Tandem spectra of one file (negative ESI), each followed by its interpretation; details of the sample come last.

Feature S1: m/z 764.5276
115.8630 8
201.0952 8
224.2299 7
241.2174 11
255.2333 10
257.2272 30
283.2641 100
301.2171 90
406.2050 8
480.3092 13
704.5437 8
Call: Likely formula C43H76NO8P ([M-H]-, ion C43H75NO8P-). Likely class: Glycerophospholipids. Confidence 0.97. It comes off at 11.2 min. Collision energy 30.
Peak formulas, by exact mass: 480.3092: C23H47NO7P-; 301.2171: C20H29O2-; 283.2641: C18H35O2-; 257.2272: C19H29-; 255.2333: C16H31O2-; 241.2174: C15H29O2-

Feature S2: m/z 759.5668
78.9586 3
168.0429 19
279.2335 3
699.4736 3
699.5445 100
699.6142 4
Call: Lipid: SM 35:2;O2 (C40H79N2O6P, [M+HCOO]-). It comes off at 11.2 min. Collision energy 30.
Peak formulas, by exact mass: 699.5445: C39H76N2O6P-; 168.0429: C4H11NO4P-

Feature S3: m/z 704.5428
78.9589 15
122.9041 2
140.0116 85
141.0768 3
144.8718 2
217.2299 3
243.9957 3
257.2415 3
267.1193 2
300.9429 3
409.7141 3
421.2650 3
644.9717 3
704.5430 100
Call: No confident match or formula. It comes off at 11.2 min. Collision energy 30.

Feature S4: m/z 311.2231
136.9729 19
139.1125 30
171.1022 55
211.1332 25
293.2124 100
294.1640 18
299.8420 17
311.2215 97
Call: Composition C18H31O4-; not identified further. Likely class: Fatty Acyls. Possibly formed in the source. Confidence 1.00. It comes off at 11.2 min. Collision energy 30.
Peak formulas, by exact mass: 311.2215: C18H31O4- (precursor); 293.2124: C18H29O3-; 211.1332: C12H19O3-; 171.1022: C9H15O3-; 139.1125: C9H15O-

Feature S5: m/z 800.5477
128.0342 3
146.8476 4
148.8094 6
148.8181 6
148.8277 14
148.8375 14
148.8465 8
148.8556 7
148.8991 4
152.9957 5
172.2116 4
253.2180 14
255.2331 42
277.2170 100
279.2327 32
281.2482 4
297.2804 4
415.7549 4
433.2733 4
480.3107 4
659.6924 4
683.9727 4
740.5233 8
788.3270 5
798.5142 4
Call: Level 3: PC 34:3 | C42H78NO8P | [M+HCOO]-. It comes off at 11.2 min. Collision energy 30.
Peak formulas, by exact mass: 740.5233: C41H75NO8P-; 297.2804: C19H37O2-; 281.2482: C18H33O2-; 279.2327: C18H31O2-; 277.2170: C18H29O2-; 255.2331: C16H31O2-; 253.2180: C16H29O2-; 152.9957: C3H6O5P-

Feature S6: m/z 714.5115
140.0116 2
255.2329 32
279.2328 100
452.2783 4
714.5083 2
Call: Level 3: PE 16:0_18:2 | C39H74NO8P | [M-H]-. It comes off at 11.2 min. Collision energy 30.
Peak formulas, by exact mass: 714.5083: C39H73NO8P- (precursor); 279.2328: C18H31O2-; 255.2329: C16H31O2-

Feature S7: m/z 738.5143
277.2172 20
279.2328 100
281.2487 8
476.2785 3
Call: Likely formula C41H74NO8P ([M-H]-, ion C41H73NO8P-). Likely class: Glycerophospholipids. Confidence 1.00. It comes off at 11.3 min. Collision energy 30.
Peak formulas, by exact mass: 281.2487: C18H33O2-; 279.2328: C18H31O2-; 277.2172: C18H29O2-

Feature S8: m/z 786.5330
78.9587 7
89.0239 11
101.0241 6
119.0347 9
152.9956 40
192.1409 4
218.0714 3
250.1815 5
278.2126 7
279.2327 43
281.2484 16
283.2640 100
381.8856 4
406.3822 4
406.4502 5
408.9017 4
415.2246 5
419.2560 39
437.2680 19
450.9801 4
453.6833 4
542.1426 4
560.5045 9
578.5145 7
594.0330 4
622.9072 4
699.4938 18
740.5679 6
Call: phosphatidylserine; PS 36:2; C42H78NO10P; [M-H]-. It comes off at 11.3 min. Collision energy 30.
Peak formulas, by exact mass: 699.4938: C39H72O8P-; 578.5145: C36H68NO4-; 560.5045: C36H66NO3-; 437.2680: C21H42O7P-; 419.2560: C21H40O6P-; 415.2246: C21H36O6P-; 283.2640: C18H35O2-; 281.2484: C18H33O2-; 279.2327: C18H31O2-; 278.2126: C17H28NO2-; 250.1815: C15H24NO2-; 152.9956: C3H6O5P-; 119.0347: C4H7O4-; 101.0241: C4H5O3-; 89.0239: C3H5O3-; 78.9587: O3P-

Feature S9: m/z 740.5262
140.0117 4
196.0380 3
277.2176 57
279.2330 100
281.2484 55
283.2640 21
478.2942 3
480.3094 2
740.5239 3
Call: Lipid: PE 36:3 (C41H76NO8P, [M-H]-). Sum composition; the individual chains are not resolved. It comes off at 11.3 min. Collision energy 30.
Peak formulas, by exact mass: 740.5239: C41H75NO8P- (precursor); 283.2640: C18H35O2-; 281.2484: C18H33O2-; 279.2330: C18H31O2-; 277.2176: C18H29O2-; 140.0117: C2H7NO4P-

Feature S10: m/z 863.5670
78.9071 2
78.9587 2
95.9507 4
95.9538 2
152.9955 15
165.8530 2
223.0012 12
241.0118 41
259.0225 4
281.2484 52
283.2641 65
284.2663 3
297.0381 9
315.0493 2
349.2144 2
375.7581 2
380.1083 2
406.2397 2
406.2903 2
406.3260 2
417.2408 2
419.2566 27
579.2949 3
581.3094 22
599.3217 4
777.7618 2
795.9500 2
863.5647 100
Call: Level 3: PI 18:0_18:1 | C45H85O13P | [M-H]-. It comes off at 11.3 min. Collision energy 30.
Peak formulas, by exact mass: 863.5647: C45H84O13P- (precursor); 599.3217: C27H52O12P-; 581.3094: C27H50O11P-; 579.2949: C27H48O11P-; 297.0381: C9H14O9P-; 283.2641: C18H35O2-; 281.2484: C18H33O2-; 259.0225: C6H12O9P-; 241.0118: C6H10O8P-; 223.0012: C6H8O7P-; 152.9955: C3H6O5P-

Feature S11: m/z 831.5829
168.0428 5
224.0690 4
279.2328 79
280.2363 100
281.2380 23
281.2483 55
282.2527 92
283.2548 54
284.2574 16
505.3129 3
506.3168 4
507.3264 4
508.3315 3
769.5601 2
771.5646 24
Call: Not annotated. It comes off at 11.3 min. Collision energy 30.

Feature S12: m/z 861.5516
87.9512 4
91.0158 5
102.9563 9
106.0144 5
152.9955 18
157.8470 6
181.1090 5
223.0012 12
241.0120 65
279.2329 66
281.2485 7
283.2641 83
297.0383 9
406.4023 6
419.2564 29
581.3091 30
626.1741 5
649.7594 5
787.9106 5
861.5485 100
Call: Fragments are those of a phosphatidylinositol. Mass fits PI 18:0_18:2, C45H83O13P, as [M-H]-. It comes off at 11.3 min. Collision energy 30.
Peak formulas, by exact mass: 861.5485: C45H82O13P- (precursor); 581.3091: C27H50O11P-; 297.0383: C9H14O9P-; 283.2641: C18H35O2-; 281.2485: C18H33O2-; 279.2329: C18H31O2-; 241.0120: C6H10O8P-; 223.0012: C6H8O7P-; 181.1090: C7H17O5-; 152.9955: C3H6O5P-

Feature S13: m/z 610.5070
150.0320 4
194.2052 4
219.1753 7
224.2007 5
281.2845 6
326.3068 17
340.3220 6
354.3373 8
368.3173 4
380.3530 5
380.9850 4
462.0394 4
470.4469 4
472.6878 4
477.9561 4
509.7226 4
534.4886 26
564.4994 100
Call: Composition C36H68NO6-; not identified further. Confidence 0.91. It comes off at 11.3 min. Collision energy 30.
Peak formulas, by exact mass: 564.4994: C35H66NO4-; 534.4886: C34H64NO3-; 380.3530: C24H46NO2-; 354.3373: C22H44NO2-; 340.3220: C21H42NO2-; 326.3068: C20H40NO2-; 281.2845: C19H37O-; 224.2007: C14H26NO-; 219.1753: C15H23O-

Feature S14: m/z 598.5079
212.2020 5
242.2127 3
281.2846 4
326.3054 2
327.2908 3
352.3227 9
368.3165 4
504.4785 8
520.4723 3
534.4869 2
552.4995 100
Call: Composition C35H68NO6-; not identified further. Confidence 0.98. It comes off at 11.3 min. Collision energy 30.
Peak formulas, by exact mass: 552.4995: C34H66NO4-; 504.4785: C33H62NO2-; 368.3165: C22H42NO3-; 352.3227: C22H42NO2-; 281.2846: C19H37O-; 212.2020: C13H26NO-

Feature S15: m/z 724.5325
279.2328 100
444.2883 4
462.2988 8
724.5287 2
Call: Likely formula C41H76NO7P ([M-H]-, ion C41H75NO7P-). Likely class: Glycerophospholipids. Confidence 1.00. It comes off at 11.3 min. Collision energy 30.
Peak formulas, by exact mass: 724.5287: C41H75NO7P- (precursor); 462.2988: C23H45NO6P-; 444.2883: C23H43NO5P-; 279.2328: C18H31O2-

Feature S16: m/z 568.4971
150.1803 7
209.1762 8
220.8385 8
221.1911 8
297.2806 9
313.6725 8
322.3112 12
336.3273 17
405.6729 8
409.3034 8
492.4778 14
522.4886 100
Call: Composition C34H66NO5-; not identified further. Likely class: Sphingolipids. Confidence 1.00. It comes off at 11.3 min. Collision energy 30.
Peak formulas, by exact mass: 522.4886: C33H64NO3-; 492.4778: C32H62NO2-; 336.3273: C22H42NO-; 322.3112: C21H40NO-; 297.2806: C19H37O2-; 221.1911: C15H25O-

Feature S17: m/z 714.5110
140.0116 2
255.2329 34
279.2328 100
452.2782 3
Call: Head-group and chain ions give phosphatidylethanolamine: PE 16:0_18:2, C39H74NO8P, [M-H]-. It comes off at 11.4 min. Collision energy 30.
Peak formulas, by exact mass: 279.2328: C18H31O2-; 255.2329: C16H31O2-

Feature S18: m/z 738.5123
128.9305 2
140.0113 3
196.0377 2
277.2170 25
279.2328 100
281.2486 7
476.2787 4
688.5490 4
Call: Lipid: PE 18:2_18:2 (C41H74NO8P, [M-H]-). It comes off at 11.4 min. Collision energy 30.
Peak formulas, by exact mass: 281.2486: C18H33O2-; 279.2328: C18H31O2-; 277.2170: C18H29O2-

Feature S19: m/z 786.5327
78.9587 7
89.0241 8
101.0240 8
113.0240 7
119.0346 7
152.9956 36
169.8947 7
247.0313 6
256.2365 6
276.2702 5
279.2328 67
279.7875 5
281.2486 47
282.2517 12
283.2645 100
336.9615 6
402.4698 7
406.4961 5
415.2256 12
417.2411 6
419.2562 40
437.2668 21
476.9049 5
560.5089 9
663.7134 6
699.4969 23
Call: Level 3: PS 36:2 | C42H78NO10P | [M-H]-. It comes off at 11.4 min. Collision energy 30.
Peak formulas, by exact mass: 699.4969: C39H72O8P-; 437.2668: C21H42O7P-; 419.2562: C21H40O6P-; 283.2645: C18H35O2-; 281.2486: C18H33O2-; 279.2328: C18H31O2-; 276.2702: C19H34N-; 152.9956: C3H6O5P-; 119.0346: C4H7O4-; 113.0240: C5H5O3-; 101.0240: C4H5O3-; 89.0241: C3H5O3-; 78.9587: O3P-

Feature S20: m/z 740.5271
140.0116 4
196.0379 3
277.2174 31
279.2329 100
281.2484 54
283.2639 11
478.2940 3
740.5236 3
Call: Lipid: PE 18:1_18:2 (C41H76NO8P, [M-H]-). It comes off at 11.4 min. Collision energy 30.
Peak formulas, by exact mass: 740.5236: C41H75NO8P- (precursor); 283.2639: C18H35O2-; 281.2484: C18H33O2-; 279.2329: C18H31O2-; 277.2174: C18H29O2-

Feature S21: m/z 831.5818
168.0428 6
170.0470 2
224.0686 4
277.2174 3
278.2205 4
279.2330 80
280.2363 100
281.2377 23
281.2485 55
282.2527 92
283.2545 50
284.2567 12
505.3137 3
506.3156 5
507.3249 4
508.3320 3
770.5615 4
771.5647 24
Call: Not annotated. It comes off at 11.4 min. Collision energy 30.

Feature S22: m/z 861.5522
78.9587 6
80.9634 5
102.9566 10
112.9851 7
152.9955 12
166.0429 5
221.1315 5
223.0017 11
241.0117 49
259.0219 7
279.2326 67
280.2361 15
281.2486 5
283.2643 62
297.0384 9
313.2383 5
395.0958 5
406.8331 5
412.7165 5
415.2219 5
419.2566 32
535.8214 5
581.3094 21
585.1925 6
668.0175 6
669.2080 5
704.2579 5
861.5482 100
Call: PI 18:0_18:2, C45H83O13P, [M-H]-; phosphatidylinositol by its class-specific fragments. It comes off at 11.4 min. Collision energy 30.
Peak formulas, by exact mass: 861.5482: C45H82O13P- (precursor); 581.3094: C27H50O11P-; 313.2383: C18H33O4-; 283.2643: C18H35O2-; 281.2486: C18H33O2-; 279.2326: C18H31O2-; 259.0219: C6H12O9P-; 241.0117: C6H10O8P-; 223.0017: C6H8O7P-; 221.1315: C10H22O3P-; 152.9955: C3H6O5P-; 78.9587: O3P-

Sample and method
Source: Helicoverpa armigera
Mass spectrometer: Thermo Fusion Tribrid Orbitrap
This injection: method: negative mode; medium: artificial diet; time: early response (0.5-6 h); treatment: artificial diet (control); material: whole larvae; sample source: Early
Data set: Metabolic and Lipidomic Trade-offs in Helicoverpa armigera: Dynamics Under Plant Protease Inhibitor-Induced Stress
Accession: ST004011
